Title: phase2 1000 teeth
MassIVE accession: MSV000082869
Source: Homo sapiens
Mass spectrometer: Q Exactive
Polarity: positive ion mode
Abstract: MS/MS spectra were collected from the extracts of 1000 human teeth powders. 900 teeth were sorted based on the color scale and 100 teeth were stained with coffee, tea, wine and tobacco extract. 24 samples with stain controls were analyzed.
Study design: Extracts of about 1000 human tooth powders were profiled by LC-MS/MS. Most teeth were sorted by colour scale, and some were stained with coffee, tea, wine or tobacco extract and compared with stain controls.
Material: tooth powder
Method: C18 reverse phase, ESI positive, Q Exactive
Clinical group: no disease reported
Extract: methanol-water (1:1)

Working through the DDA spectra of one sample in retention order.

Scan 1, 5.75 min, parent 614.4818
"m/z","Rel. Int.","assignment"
"89.059","44","C4H9O2+"
"97.101","47","C7H13+"
"101.096","90","C6H13O+"
"113.059","37",""
"115.075","31",""
"115.111","549","C7H15O+"
"117.091","359","C6H13O2+"
"133.085","31",""
"159.138","23",""
"173.153","999","C10H21O2+"
"175.132","77","C9H19O3+"
"231.195","92","C13H27O3+"
"233.174","38",""
"447.347","50",""
Result: Likely formula C31H64O10 ([M+NH4]+, ion C31H68NO10+). Likely class: Organooxygen compounds. Estimated probability 0.97.
Chance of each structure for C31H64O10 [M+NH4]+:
- CCCCOCC(C)OCC(C)OCC(C)OCC(C)OCC(C)OCC(C)OCC(C)OCC(C)OCC(C)O, p=0.43
- CCCCOC(C)COC(C)COC(C)COC(C)COC(C)COC(C)COC(C)COC(C)COC(C)CO, p=0.14
- something else, p=0.43

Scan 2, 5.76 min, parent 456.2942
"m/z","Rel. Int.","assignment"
"81.070","36",""
"83.085","265","C6H11+"
"87.044","29",""
"97.101","101","C7H13+"
"109.064","171","C7H9O+"
"111.044","76","C6H7O2+"
"113.059","42","C6H9O2+"
"123.080","144","C8H11O+"
"141.091","418","C8H13O2+"
"151.075","56","C9H11O2+"
"169.085","999","C9H13O3+"
"179.070","77","C10H11O3+"
"197.080","28",""
"215.091","439","C10H15O5+"
"307.225","47","C19H31O3+ loss of C5H11NO4"
"353.231","109","C20H33O5+ loss of C4H9NO2"
"393.262","68","C23H37O5+ loss of CH5NO2"
"439.267","63","C24H39O7+ loss of NH3"
Result: Ion formula probably C24H42NO7+. This ion alone may not settle the call. Estimated probability 0.79.

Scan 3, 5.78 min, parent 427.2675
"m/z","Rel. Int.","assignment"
"81.070","83","C6H9+"
"83.085","999","C6H11+"
"87.044","193","C4H7O2+"
"93.070","103","C7H9+"
"95.085","100","C7H11+"
"97.101","294","C7H13+"
"111.080","235","C7H11O+"
"121.064","32",""
"139.075","271","C8H11O2+"
"139.148","51","C10H19+"
"157.085","171","C8H13O3+"
"185.080","32",""
"225.184","71","C14H25O2+"
Result: Ion formula probably C23H39O7+. Estimated probability 0.63.

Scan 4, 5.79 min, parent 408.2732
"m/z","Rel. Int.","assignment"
"101.059","999","C5H9O2+"
"145.085","223","C7H13O3+"
"234.112","35",""
"278.137","253","C15H20NO4+ loss of C8H18O"
"296.148","127","C15H22NO5+ loss of C8H16"
"346.236","22",""
"408.273","130","C23H38NO5+ precursor"
Result: Likely formula C23H37NO5 ([M+H]+, ion C23H38NO5+). Estimated probability 0.87.

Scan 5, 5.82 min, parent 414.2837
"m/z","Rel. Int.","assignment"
"79.054","73","C6H7+"
"81.070","541","C6H9+"
"83.085","934","C6H11+"
"87.044","177","C4H7O2+"
"97.101","319","C7H13+"
"109.064","444","C7H9O+"
"127.075","999","C7H11O2+"
"137.059","654","C8H9O2+"
"155.070","471","C8H11O3+"
"167.106","117","C10H15O2+"
"173.080","95","C8H13O4+"
"195.101","43","C11H15O3+"
"213.111","67","C11H17O4+"
"243.195","103","C14H27O3+ loss of C8H13NO3"
"293.210","143","C18H29O3+ loss of C4H11NO3"
"351.252","44","C21H35O4+ loss of CH5NO2"
"379.247","210","C22H35O5+ loss of H2O + NH3"
"397.257","46","C22H37O6+ loss of NH3"
Result: Composition C22H40NO6+; not identified further. Estimated probability 0.99.
